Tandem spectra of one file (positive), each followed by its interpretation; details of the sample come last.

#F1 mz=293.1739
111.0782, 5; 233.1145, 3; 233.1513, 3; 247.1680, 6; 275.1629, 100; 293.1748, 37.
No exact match. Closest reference: Hydroxy-spiciferinone, CCC1(C)C(=O)C=C2C(C)=C(C)OCC2(O)C1=O ([M+H]+ 251.1278), shifted by +42.0470 (+C3H6). Formula C17H24O4, [M+H]+. The scaffold is a hypothesis. Eluted at 491 s.

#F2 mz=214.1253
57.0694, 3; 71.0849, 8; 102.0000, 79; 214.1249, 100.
Fragments: 102.0000 C3H4NOS+, 71.0849 C5H11+. Best structure, with high confidence: Octhilinone, CCCCCCCCn1sccc1=O (C11H19NOS, [M+H]+). Confidence 0.97. Eluted at 498 s.
Possible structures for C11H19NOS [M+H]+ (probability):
0.97 Octhilinone, CCCCCCCCn1sccc1=O
0.03 other

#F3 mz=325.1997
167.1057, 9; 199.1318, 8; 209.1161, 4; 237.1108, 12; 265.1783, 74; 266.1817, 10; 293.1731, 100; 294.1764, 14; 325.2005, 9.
Ion C18H29O5+, likely [M+H]+ of C18H28O5; structure open. Confidence 0.90. Eluted at 503 s.

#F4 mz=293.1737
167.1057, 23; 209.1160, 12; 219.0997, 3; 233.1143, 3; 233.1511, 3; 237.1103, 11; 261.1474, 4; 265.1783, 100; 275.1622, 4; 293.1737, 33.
The ion is C17H25O4+. Confidence 0.99. Eluted at 504 s.

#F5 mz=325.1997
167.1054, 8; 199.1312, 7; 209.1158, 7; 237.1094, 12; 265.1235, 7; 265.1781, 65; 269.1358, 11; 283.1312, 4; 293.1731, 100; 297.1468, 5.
Ion C18H29O5+, likely [M+H]+ of C18H28O5; structure open. Confidence 0.94. Eluted at 505 s.

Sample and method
Source given for the study: environmental samples
Instrument: LTQ Orbitrap Elite
Study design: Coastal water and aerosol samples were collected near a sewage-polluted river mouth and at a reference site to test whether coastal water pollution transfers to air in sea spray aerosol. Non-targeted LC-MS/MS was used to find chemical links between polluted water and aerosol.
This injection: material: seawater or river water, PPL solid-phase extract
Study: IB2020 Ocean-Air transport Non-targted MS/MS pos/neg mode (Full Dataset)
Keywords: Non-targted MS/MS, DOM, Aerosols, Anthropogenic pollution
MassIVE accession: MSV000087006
